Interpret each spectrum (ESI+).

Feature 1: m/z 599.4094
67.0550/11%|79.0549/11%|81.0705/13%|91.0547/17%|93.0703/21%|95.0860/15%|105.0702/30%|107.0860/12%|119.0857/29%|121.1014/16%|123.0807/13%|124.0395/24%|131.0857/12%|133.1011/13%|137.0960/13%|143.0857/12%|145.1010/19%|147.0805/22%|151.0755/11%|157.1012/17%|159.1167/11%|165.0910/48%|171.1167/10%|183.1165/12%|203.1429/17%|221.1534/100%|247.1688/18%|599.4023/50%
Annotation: The ion is C40H55O4+. Likely class: Prenol lipids. (p = 0.96). CE 27.5.
Annotated peaks: 247.1688 C16H23O2+; 221.1534 C14H21O2+; 203.1429 C14H19O+; 183.1165 C14H15+; 171.1167 C13H15+; 165.0910 C10H13O2+; 159.1167 C12H15+; 157.1012 C12H13+; 151.0755 C9H11O2+; 147.0805 C10H11O+; 145.1010 C11H13+; 143.0857 C11H11+; 137.0960 C9H13O+; 133.1011 C10H13+; 131.0857 C10H11+; 123.0807 C8H11O+; 121.1014 C9H13+; 119.0857 C9H11+; 107.0860 C8H11+; 105.0702 C8H9+; 95.0860 C7H11+; 93.0703 C7H9+; 91.0547 C7H7+; 81.0705 C6H9+; 79.0549 C6H7+; 67.0550 C5H7+

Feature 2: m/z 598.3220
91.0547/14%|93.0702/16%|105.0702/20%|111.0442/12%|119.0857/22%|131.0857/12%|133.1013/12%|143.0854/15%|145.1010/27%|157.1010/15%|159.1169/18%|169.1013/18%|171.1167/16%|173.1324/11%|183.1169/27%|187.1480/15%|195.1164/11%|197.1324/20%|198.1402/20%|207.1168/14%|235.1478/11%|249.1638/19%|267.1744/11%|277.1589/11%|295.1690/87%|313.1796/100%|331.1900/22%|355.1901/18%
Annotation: Likely formula C30H44O11 ([M+NH4]+, ion C30H48NO11+). (p = 0.97). CE 27.5.
Annotated peaks: 331.1900 C20H27O4+; 313.1796 C20H25O3+; 295.1690 C20H23O2+; 277.1589 C20H21O+; 267.1744 C19H23O+; 249.1638 C19H21+; 235.1478 C18H19+; 207.1168 C16H15+; 198.1402 C15H18+•; 197.1324 C15H17+; 195.1164 C15H15+; 187.1480 C14H19+; 183.1169 C14H15+; 173.1324 C13H17+; 171.1167 C13H15+; 169.1013 C13H13+; 159.1169 C12H15+; 157.1010 C12H13+; 145.1010 C11H13+; 143.0854 C11H11+; 133.1013 C10H13+; 131.0857 C10H11+; 119.0857 C9H11+; 111.0442 C6H7O2+; 105.0702 C8H9+; 93.0702 C7H9+; 91.0547 C7H7+

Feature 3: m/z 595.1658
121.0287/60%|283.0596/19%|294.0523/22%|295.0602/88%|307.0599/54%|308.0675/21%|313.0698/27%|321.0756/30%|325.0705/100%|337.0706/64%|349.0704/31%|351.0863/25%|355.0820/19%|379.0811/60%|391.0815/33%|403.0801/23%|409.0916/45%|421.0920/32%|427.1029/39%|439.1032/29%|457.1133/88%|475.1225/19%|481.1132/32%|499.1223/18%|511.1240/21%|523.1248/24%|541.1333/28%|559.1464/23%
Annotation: Vicenin 2, C27H30O15, [M+H]+, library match (level 2). SMILES O=c1cc(-c2ccc(O)cc2)oc2c(C3OC(CO)C(O)C(O)C3O)c(O)c(C3OC(CO)C(O)C(O)C3O)c(O)c12 Could also be 5,7-dihydroxy-3-(4-hydroxyphenyl)-6,8-bis[3,4,5-trihydroxy-6-(hydroxymethyl)oxan-2-yl]chromen-4-one (O=c1c(-c2ccc(O)cc2)coc2c(C3OC(CO)C(O)C(O)C3O)c(O)c(C3OC(CO)C(O)C(O)C3O)c(O)c12). Belongs to Phenylpropanoids and polyketides / Flavonoids. CE 27.5.
Annotated peaks: 559.1464 C27H27O13+ loss of 2 H2O; 541.1333 C27H25O12+ loss of 3 H2O; 523.1248 C27H23O11+ loss of H8O4; 511.1240 C26H23O11+ loss of CH8O4; 499.1223 C25H23O11+ loss of C2H8O4; 481.1132 C25H21O10+; 475.1225 C23H23O11+; 457.1133 C23H21O10+; 427.1029 C22H19O9+; 355.0820 C19H15O7+; 351.0863 C20H15O6+; 337.0706 C19H13O6+; 325.0705 C18H13O6+; 321.0756 C19H13O5+; 308.0675 C18H12O5+•; 307.0599 C18H11O5+; 295.0602 C17H11O5+; 294.0523 C17H10O5+•; 283.0596 C16H11O5+; 121.0287 C7H5O2+

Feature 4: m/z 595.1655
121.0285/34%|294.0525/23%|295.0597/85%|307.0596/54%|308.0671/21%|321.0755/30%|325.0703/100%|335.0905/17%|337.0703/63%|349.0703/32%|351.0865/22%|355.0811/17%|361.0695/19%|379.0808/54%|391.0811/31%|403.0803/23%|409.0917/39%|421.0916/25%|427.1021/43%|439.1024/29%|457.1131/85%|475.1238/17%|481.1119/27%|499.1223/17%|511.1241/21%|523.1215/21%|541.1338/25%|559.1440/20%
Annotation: Level 2: Vicenin 2 | C27H30O15 | [M+H]+ | O=c1cc(-c2ccc(O)cc2)oc2c(C3OC(CO)C(O)C(O)C3O)c(O)c(C3OC(CO)C(O)C(O)C3O)c(O)c12 Could also be 5,7-dihydroxy-3-(4-hydroxyphenyl)-6,8-bis[3,4,5-trihydroxy-6-(hydroxymethyl)oxan-2-yl]chromen-4-one (O=c1c(-c2ccc(O)cc2)coc2c(C3OC(CO)C(O)C(O)C3O)c(O)c(C3OC(CO)C(O)C(O)C3O)c(O)c12). (Phenylpropanoids and polyketides > Flavonoids). CE 27.5.
Annotated peaks: 559.1440 C27H27O13+ loss of 2 H2O; 541.1338 C27H25O12+ loss of 3 H2O; 511.1241 C26H23O11+ loss of CH8O4; 481.1119 C25H21O10+; 475.1238 C23H23O11+; 457.1131 C23H21O10+; 427.1021 C22H19O9+; 355.0811 C19H15O7+; 351.0865 C20H15O6+; 337.0703 C19H13O6+; 325.0703 C18H13O6+; 321.0755 C19H13O5+; 307.0596 C18H11O5+; 295.0597 C17H11O5+; 294.0525 C17H10O5+•; 121.0285 C7H5O2+

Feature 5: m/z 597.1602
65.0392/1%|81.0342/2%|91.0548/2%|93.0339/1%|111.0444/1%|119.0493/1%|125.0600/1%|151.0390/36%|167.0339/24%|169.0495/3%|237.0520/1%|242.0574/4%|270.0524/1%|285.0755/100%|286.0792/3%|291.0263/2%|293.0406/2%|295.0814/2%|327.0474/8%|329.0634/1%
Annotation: Likely formula C30H28O13 ([M+H]+, ion C30H29O13+). (p = 0.98). CE 27.5.
Annotated peaks: 285.0755 C16H13O5+; 167.0339 C8H7O4+; 151.0390 C8H7O3+

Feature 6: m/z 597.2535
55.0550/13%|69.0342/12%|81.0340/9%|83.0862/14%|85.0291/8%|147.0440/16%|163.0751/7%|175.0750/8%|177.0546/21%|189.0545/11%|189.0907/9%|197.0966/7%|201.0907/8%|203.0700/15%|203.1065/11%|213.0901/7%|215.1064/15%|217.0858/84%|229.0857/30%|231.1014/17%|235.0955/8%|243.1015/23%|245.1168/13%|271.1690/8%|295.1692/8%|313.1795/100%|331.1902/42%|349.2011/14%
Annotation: Likely formula C29H40O13 ([M+H]+, ion C29H41O13+). Likely class: Prenol lipids. (p = 0.97). CE 27.5.
Annotated peaks: 349.2011 C20H29O5+; 331.1902 C20H27O4+; 313.1795 C20H25O3+; 295.1692 C20H23O2+; 271.1690 C18H23O2+; 245.1168 C15H17O3+; 243.1015 C15H15O3+; 231.1014 C14H15O3+; 229.0857 C14H13O3+; 217.0858 C13H13O3+; 215.1064 C14H15O2+; 203.1065 C13H15O2+; 203.0700 C12H11O3+; 201.0907 C13H13O2+; 197.0966 C14H13O+; 189.0907 C12H13O2+; 189.0545 C11H9O3+; 177.0546 C10H9O3+; 175.0750 C11H11O2+; 163.0751 C10H11O2+; 147.0440 C9H7O2+; 85.0291 C4H5O2+; 83.0862 C6H11+; 81.0340 C5H5O+; 69.0342 C4H5O+; 55.0550 C4H7+

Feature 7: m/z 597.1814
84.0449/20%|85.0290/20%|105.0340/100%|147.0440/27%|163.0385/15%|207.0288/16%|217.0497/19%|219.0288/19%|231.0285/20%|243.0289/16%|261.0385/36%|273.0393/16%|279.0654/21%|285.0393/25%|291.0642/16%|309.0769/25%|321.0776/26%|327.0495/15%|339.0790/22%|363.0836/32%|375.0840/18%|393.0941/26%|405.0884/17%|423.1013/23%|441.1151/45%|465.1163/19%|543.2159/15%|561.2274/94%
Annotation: The ion is C27H33O15+. (p = 0.97). CE 27.5.
Annotated peaks: 405.0884 C12H21O15+; 327.0495 C17H11O7+; 309.0769 C18H13O5+; 285.0393 C15H9O6+; 279.0654 C17H11O4+; 273.0393 C14H9O6+; 243.0289 C13H7O5+; 231.0285 C12H7O5+; 219.0288 C11H7O5+; 217.0497 C12H9O4+; 207.0288 C10H7O5+; 163.0385 C9H7O3+; 147.0440 C9H7O2+; 105.0340 C7H5O+; 85.0290 C4H5O2+

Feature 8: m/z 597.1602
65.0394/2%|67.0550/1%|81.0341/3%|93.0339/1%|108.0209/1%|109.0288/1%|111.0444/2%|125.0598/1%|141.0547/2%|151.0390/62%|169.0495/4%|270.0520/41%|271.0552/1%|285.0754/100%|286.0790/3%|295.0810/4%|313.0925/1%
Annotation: The ion is C30H29O13+. (p = 0.99). CE 27.5.
Annotated peaks: 295.0810 C14H15O7+; 285.0754 C16H13O5+; 270.0520 C15H10O5+•; 151.0390 C8H7O3+

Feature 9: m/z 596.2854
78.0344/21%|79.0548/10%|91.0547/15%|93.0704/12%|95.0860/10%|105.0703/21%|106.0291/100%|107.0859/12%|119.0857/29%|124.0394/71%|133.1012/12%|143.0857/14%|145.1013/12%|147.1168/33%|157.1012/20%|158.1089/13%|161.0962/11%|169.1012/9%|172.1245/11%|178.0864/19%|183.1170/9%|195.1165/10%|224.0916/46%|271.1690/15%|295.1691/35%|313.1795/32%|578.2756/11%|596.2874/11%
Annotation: Likely formula C33H41NO9 ([M+H]+, ion C33H42NO9+). Likely class: Prenol lipids. (p = 0.93). CE 27.5.
Annotated peaks: 596.2874 C33H42NO9+ (precursor); 578.2756 C33H40NO8+ loss of H2O; 313.1795 C20H25O3+; 295.1691 C20H23O2+; 271.1690 C18H23O2+; 224.0916 C11H14NO4+; 195.1165 C15H15+; 183.1170 C14H15+; 178.0864 C10H12NO2+; 172.1245 C13H16+•; 169.1012 C13H13+; 161.0962 C11H13O+; 158.1089 C12H14+•; 157.1012 C12H13+; 147.1168 C11H15+; 145.1013 C11H13+; 143.0857 C11H11+; 133.1012 C10H13+; 124.0394 C6H6NO2+; 119.0857 C9H11+; 107.0859 C8H11+; 106.0291 C6H4NO+; 105.0703 C8H9+; 95.0860 C7H11+; 93.0704 C7H9+; 91.0547 C7H7+; 79.0548 C6H7+; 78.0344 C5H4N+
Structure candidates for C33H41NO9 [M+H]+, most likely first: Scutebarbatine L(rel), CC(=O)OC(C(=O)OC1C(OC(=O)c2cccnc2)C2(C)C(C)=CCCC2C(C)(C=CC2=CC(=O)OC2)C1(C)O)C(C)C: 11%; CC=C(C)C(=O)OC1C(OC(=O)c2cccnc2)C2(C)C(C)=CCCC2C(C)(C(CC2=CC(=O)OC2)OC(C)=O)C1(C)O (in silico): 7%; something else: 82%

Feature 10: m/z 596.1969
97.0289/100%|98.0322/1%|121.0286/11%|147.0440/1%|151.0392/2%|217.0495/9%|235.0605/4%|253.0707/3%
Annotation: Likely formula C27H30O14 ([M+NH4]+, ion C27H34NO14+). (p = 0.90). CE 27.5.
Annotated peaks: 235.0605 C12H11O5+; 217.0495 C12H9O4+; 121.0286 C7H5O2+; 97.0289 C5H5O2+
Structure candidates for C27H30O14 [M+NH4]+, most likely first: O=C(O)C=Cc1ccc(OC2OC(CO)C(O)C(O)C2OC2OCC(O)(COC(=O)c3ccc(O)cc3)C2O)cc1 (in silico): 10%; something else: 90%

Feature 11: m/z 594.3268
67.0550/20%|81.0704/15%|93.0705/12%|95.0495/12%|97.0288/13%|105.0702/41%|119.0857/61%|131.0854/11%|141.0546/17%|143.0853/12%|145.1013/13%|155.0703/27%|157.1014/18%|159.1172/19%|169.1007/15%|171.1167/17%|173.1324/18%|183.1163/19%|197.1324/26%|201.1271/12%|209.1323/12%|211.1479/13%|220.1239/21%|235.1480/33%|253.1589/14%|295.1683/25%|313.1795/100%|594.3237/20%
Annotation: Likely formula C31H44O10 ([M+NH4]+, ion C31H48NO10+). (p = 0.99). CE 27.5.
Annotated peaks: 594.3237 C31H48NO10+ (precursor); 313.1795 C20H25O3+; 253.1589 C18H21O+; 235.1480 C18H19+; 211.1479 C16H19+; 209.1323 C16H17+; 201.1271 C14H17O+; 197.1324 C15H17+; 183.1163 C14H15+; 173.1324 C13H17+; 171.1167 C13H15+; 169.1007 C13H13+; 159.1172 C12H15+; 157.1014 C12H13+; 155.0703 C8H11O3+; 145.1013 C11H13+; 143.0853 C11H11+; 141.0546 C7H9O3+; 131.0854 C10H11+; 119.0857 C9H11+; 105.0702 C8H9+; 97.0288 C5H5O2+; 95.0495 C6H7O+; 93.0705 C7H9+; 81.0704 C6H9+; 67.0550 C5H7+

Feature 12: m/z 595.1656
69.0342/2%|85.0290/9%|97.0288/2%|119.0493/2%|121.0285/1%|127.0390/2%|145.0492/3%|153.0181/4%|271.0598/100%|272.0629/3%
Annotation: The ion is C27H31O15+. (p = 1.00). CE 27.5.
Annotated peaks: 271.0598 C15H11O5+; 85.0290 C4H5O2+

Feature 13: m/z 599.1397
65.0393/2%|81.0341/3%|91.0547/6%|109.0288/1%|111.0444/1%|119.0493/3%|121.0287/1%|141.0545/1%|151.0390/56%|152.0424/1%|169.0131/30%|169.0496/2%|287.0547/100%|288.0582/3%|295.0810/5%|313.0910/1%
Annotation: The ion is C29H27O14+. (p = 0.99). CE 27.5.
Annotated peaks: 295.0810 C14H15O7+; 287.0547 C15H11O6+; 169.0131 C7H5O5+; 151.0390 C8H7O3+; 91.0547 C7H7+

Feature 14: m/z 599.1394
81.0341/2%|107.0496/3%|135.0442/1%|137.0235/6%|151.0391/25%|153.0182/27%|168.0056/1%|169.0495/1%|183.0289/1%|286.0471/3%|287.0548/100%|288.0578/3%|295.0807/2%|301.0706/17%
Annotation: The ion is C29H27O14+. (p = 1.00). CE 27.5.
Annotated peaks: 301.0706 C16H13O6+; 287.0548 C15H11O6+; 153.0182 C7H5O4+; 151.0391 C8H7O3+; 137.0235 C7H5O3+

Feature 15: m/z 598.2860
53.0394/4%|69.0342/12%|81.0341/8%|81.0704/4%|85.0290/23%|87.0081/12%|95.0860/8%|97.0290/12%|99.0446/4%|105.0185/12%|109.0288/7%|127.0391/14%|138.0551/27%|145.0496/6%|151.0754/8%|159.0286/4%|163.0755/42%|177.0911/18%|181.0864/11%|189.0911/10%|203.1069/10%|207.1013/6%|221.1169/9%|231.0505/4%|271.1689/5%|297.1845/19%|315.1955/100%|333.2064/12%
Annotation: The ion is C29H44NO12+. (p = 0.98). CE 27.5.
Annotated peaks: 333.2064 C20H29O4+; 315.1955 C20H27O3+; 297.1845 C20H25O2+; 271.1689 C18H23O2+; 221.1169 C13H17O3+; 207.1013 C12H15O3+; 203.1069 C13H15O2+; 189.0911 C12H13O2+; 181.0864 C10H13O3+; 177.0911 C11H13O2+; 163.0755 C10H11O2+; 159.0286 C6H7O5+; 151.0754 C9H11O2+; 145.0496 C6H9O4+; 127.0391 C6H7O3+; 109.0288 C6H5O2+; 105.0185 C3H5O4+; 97.0290 C5H5O2+; 95.0860 C7H11+; 87.0081 C3H3O3+; 85.0290 C4H5O2+; 81.0704 C6H9+; 81.0341 C5H5O+; 69.0342 C4H5O+

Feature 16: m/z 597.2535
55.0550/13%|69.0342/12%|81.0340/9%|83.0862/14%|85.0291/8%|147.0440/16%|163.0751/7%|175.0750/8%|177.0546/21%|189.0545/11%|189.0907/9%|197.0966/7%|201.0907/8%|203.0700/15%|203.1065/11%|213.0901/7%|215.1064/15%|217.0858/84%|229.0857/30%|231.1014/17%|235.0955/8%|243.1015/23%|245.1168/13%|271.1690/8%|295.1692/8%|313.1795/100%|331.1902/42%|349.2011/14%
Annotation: Likely formula C29H40O13 ([M+H]+, ion C29H41O13+). Likely class: Prenol lipids. (p = 0.97). CE 27.5.
Annotated peaks: 349.2011 C20H29O5+; 331.1902 C20H27O4+; 313.1795 C20H25O3+; 295.1692 C20H23O2+; 271.1690 C18H23O2+; 245.1168 C15H17O3+; 243.1015 C15H15O3+; 231.1014 C14H15O3+; 229.0857 C14H13O3+; 217.0858 C13H13O3+; 215.1064 C14H15O2+; 203.1065 C13H15O2+; 203.0700 C12H11O3+; 201.0907 C13H13O2+; 197.0966 C14H13O+; 189.0907 C12H13O2+; 189.0545 C11H9O3+; 177.0546 C10H9O3+; 175.0750 C11H11O2+; 163.0751 C10H11O2+; 147.0440 C9H7O2+; 85.0291 C4H5O2+; 83.0862 C6H11+; 81.0340 C5H5O+; 69.0342 C4H5O+; 55.0550 C4H7+

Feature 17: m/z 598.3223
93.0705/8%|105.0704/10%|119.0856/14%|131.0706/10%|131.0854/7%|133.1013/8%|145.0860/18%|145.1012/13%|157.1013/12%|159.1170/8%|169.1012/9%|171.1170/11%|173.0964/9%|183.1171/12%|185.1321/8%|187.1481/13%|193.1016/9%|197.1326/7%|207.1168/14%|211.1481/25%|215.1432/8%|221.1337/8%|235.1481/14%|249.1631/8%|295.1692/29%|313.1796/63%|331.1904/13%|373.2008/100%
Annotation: Likely formula C30H44O11 ([M+NH4]+, ion C30H48NO11+). (p = 0.98). CE 27.5.
Annotated peaks: 373.2008 C22H29O5+; 331.1904 C20H27O4+; 313.1796 C20H25O3+; 295.1692 C20H23O2+; 235.1481 C18H19+; 221.1337 C17H17+; 215.1432 C15H19O+; 211.1481 C16H19+; 207.1168 C16H15+; 197.1326 C15H17+; 193.1016 C15H13+; 187.1481 C14H19+; 185.1321 C14H17+; 183.1171 C14H15+; 173.0964 C12H13O+; 171.1170 C13H15+; 169.1012 C13H13+; 159.1170 C12H15+; 157.1013 C12H13+; 145.1012 C11H13+; 145.0860 C7H13O3+; 133.1013 C10H13+; 131.0854 C10H11+; 131.0706 C6H11O3+; 119.0856 C9H11+; 105.0704 C8H9+; 93.0705 C7H9+

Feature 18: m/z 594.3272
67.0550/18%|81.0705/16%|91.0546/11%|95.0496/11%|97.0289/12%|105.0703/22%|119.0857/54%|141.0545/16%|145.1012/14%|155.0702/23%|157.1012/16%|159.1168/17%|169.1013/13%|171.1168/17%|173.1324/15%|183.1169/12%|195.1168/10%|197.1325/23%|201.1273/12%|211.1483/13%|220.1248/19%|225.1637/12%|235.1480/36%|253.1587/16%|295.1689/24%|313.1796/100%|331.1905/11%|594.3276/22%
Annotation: Likely formula C31H44O10 ([M+NH4]+, ion C31H48NO10+). (p = 0.99). CE 27.5.
Annotated peaks: 594.3276 C31H48NO10+ (precursor); 331.1905 C20H27O4+; 313.1796 C20H25O3+; 295.1689 C20H23O2+; 253.1587 C18H21O+; 235.1480 C18H19+; 225.1637 C17H21+; 220.1248 C17H16+•; 211.1483 C16H19+; 201.1273 C14H17O+; 197.1325 C15H17+; 195.1168 C15H15+; 183.1169 C14H15+; 173.1324 C13H17+; 171.1168 C13H15+; 169.1013 C13H13+; 159.1168 C12H15+; 157.1012 C12H13+; 155.0702 C8H11O3+; 145.1012 C11H13+; 141.0545 C7H9O3+; 119.0857 C9H11+; 105.0703 C8H9+; 97.0289 C5H5O2+; 95.0496 C6H7O+; 91.0546 C7H7+; 81.0705 C6H9+; 67.0550 C5H7+

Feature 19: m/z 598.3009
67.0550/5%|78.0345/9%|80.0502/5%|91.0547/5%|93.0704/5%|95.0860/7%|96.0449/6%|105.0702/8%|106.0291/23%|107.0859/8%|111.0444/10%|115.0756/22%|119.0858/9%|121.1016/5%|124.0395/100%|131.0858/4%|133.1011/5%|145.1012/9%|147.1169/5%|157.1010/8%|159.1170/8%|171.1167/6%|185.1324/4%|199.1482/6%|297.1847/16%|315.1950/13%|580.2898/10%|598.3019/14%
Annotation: The ion is C33H44NO9+. Likely class: Prenol lipids. (p = 0.98). CE 27.5.
Annotated peaks: 598.3019 C33H44NO9+ (precursor); 580.2898 C33H42NO8+ loss of H2O; 315.1950 C20H27O3+; 297.1847 C20H25O2+; 199.1482 C15H19+; 185.1324 C14H17+; 171.1167 C13H15+; 159.1170 C12H15+; 157.1010 C12H13+; 147.1169 C11H15+; 145.1012 C11H13+; 133.1011 C10H13+; 131.0858 C10H11+; 124.0395 C6H6NO2+; 121.1016 C9H13+; 119.0858 C9H11+; 115.0756 C6H11O2+; 111.0444 C6H7O2+; 107.0859 C8H11+; 106.0291 C6H4NO+; 105.0702 C8H9+; 96.0449 C5H6NO+; 95.0860 C7H11+; 93.0704 C7H9+; 91.0547 C7H7+; 80.0502 C5H6N+; 78.0345 C5H4N+; 67.0550 C5H7+

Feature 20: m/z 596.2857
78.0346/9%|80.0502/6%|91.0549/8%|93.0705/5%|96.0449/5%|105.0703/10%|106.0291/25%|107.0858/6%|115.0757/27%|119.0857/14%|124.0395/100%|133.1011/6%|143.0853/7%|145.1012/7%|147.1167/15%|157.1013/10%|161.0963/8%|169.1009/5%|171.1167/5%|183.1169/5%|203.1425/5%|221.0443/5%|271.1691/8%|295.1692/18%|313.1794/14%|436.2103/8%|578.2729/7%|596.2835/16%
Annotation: Likely formula C33H41NO9 ([M+H]+, ion C33H42NO9+). Likely class: Prenol lipids. (p = 0.93). CE 27.5.
Annotated peaks: 596.2835 C33H42NO9+ (precursor); 313.1794 C20H25O3+; 295.1692 C20H23O2+; 271.1691 C18H23O2+; 221.0443 C11H9O5+; 203.1425 C14H19O+; 183.1169 C14H15+; 171.1167 C13H15+; 169.1009 C13H13+; 161.0963 C11H13O+; 157.1013 C12H13+; 147.1167 C11H15+; 145.1012 C11H13+; 143.0853 C11H11+; 133.1011 C10H13+; 124.0395 C6H6NO2+; 119.0857 C9H11+; 115.0757 C6H11O2+; 107.0858 C8H11+; 106.0291 C6H4NO+; 105.0703 C8H9+; 96.0449 C5H6NO+; 93.0705 C7H9+; 91.0549 C7H7+; 80.0502 C5H6N+; 78.0346 C5H4N+
Structure candidates for C33H41NO9 [M+H]+, most likely first: Scutebarbatine L(rel), CC(=O)OC(C(=O)OC1C(OC(=O)c2cccnc2)C2(C)C(C)=CCCC2C(C)(C=CC2=CC(=O)OC2)C1(C)O)C(C)C: 11%; CC=C(C)C(=O)OC1C(OC(=O)c2cccnc2)C2(C)C(C)=CCCC2C(C)(C(CC2=CC(=O)OC2)OC(C)=O)C1(C)O (in silico): 7%; something else: 82%

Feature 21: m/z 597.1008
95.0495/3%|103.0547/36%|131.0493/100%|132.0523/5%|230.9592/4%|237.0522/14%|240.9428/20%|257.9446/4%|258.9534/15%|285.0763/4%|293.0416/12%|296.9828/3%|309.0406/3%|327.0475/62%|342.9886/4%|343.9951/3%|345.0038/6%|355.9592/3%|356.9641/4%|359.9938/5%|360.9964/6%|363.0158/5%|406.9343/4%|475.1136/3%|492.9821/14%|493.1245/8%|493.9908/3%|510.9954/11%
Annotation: Unassigned. CE 27.5.

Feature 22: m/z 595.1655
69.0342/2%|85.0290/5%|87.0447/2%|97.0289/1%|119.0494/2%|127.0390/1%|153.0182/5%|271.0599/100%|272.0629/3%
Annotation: The ion is C27H31O15+. (p = 1.00). CE 27.5.
Annotated peaks: 271.0599 C15H11O5+; 153.0182 C7H5O4+; 85.0290 C4H5O2+

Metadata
Source given for the study: Scutellaria barbata
MS platform: Q Exactive
Title: Reference metabolome of Scutellaria barbata, several tissues, redundant spectra removed
